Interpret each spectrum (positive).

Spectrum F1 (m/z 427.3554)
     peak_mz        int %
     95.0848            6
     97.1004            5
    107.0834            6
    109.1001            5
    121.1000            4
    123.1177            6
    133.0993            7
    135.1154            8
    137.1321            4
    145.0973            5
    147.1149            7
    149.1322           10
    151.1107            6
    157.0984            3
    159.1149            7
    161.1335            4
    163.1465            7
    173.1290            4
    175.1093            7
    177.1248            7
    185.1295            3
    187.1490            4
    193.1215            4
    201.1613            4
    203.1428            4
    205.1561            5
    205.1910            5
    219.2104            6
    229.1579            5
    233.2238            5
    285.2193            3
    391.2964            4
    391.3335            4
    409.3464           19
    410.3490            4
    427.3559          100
Composition C29H47O2+; not identified further. Class: Steroids and steroid derivatives. Estimated probability 0.94. Retention time: 9.6 min.
Candidates for C29H46O2 [M+H]+, with the chance of each: C=C(CCC(C)C1CCC2(C)C3CC(=O)C4CC(O)CCC45CC35CCC12C)C(C)C 0.06; CC=C(CCC(C)C1CCC2C3=C(CCC21C)C1(C)CCC(O)CC1CC3=O)C(C)C 0.04; other 0.90
Assigned peaks: 95.0848 C7H11+; 97.1004 C7H13+; 109.1001 C8H13+; 123.1177 C9H15+; 135.1154 C10H15+; 137.1321 C10H17+; 147.1149 C11H15+; 151.1107 C10H15O+; 159.1149 C12H15+; 163.1465 C12H19+; 175.1093 C12H15O+; 187.1490 C14H19+; 193.1215 C12H17O2+; 201.1613 C15H21+; 203.1428 C14H19O+; 205.1561 C14H21O+; 219.2104 C16H27+; 229.1579 C16H21O+; 233.2238 C17H29+; 285.2193 C20H29O+; 391.3335 C29H43+ (2 H2O lost); 409.3464 C29H45O+ (H2O lost); 427.3559 C29H47O2+ precursor

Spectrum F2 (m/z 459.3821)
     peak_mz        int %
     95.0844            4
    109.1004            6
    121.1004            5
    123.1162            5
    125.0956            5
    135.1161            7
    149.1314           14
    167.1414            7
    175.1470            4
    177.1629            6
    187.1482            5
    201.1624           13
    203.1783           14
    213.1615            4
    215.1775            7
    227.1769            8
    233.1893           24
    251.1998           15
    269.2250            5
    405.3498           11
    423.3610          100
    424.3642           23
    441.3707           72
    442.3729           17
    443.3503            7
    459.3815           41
Ion C30H51O3+, likely [M+H]+ of C30H50O3; structure open. Estimated probability 0.98. Retention time: 9.6 min.
Assigned peaks: 95.0844 C7H11+; 109.1004 C8H13+; 123.1162 C9H15+; 125.0956 C8H13O+; 135.1161 C10H15+; 167.1414 C11H19O+; 175.1470 C13H19+; 177.1629 C13H21+; 187.1482 C14H19+; 201.1624 C15H21+; 203.1783 C15H23+; 213.1615 C16H21+; 215.1775 C16H23+; 227.1769 C17H23+; 233.1893 C16H25O+; 251.1998 C16H27O2+; 269.2250 C20H29+; 405.3498 C30H45+ (3 H2O lost); 423.3610 C30H47O+ (2 H2O lost); 441.3707 C30H49O2+ (H2O lost); 443.3503 C29H47O3+ (CH4 lost); 459.3815 C30H51O3+ precursor

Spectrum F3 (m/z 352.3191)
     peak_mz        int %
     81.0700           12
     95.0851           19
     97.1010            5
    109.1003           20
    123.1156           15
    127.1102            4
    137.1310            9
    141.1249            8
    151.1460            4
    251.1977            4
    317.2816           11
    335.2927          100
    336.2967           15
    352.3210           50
Composition C22H42NO2+; not identified further. Estimated probability 0.99. Retention time: 9.7 min.
Assigned peaks: 81.0700 C6H9+; 95.0851 C7H11+; 97.1010 C7H13+; 109.1003 C8H13+; 123.1156 C9H15+; 127.1102 C8H15O+; 137.1310 C10H17+; 151.1460 C11H19+; 251.1977 C16H27O2+; 317.2816 C22H37O+ (H2O + NH3 lost); 335.2927 C22H39O2+ (NH3 lost); 352.3210 C22H42NO2+ precursor

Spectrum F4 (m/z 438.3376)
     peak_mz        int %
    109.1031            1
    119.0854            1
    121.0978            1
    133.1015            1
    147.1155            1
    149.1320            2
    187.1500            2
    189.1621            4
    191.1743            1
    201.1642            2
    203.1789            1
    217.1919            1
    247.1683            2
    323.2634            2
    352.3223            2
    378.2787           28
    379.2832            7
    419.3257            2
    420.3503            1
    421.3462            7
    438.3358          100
Unassigned. Retention time: 9.8 min.

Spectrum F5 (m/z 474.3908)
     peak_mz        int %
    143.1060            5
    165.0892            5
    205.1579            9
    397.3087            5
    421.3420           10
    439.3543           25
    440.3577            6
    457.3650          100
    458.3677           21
Composition C30H52NO3+; not identified further. Estimated probability 1.00. Retention time: 9.8 min.
Assigned peaks: 143.1060 C8H15O2+; 165.0892 C10H13O2+; 205.1579 C14H21O+; 397.3087 C27H41O2+ (C3H11NO lost); 421.3420 C30H45O+ (2 H2O + NH3 lost); 439.3543 C30H47O2+ (H2O + NH3 lost); 457.3650 C30H49O3+ (NH3 lost)

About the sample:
Organism: Euphorbia milii
Instrument: Maxis II q-TOF
Preparation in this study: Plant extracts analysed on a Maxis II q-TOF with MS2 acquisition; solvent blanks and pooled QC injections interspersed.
Data set: Various plant parts
Keywords: Euphorbia, LC-MS
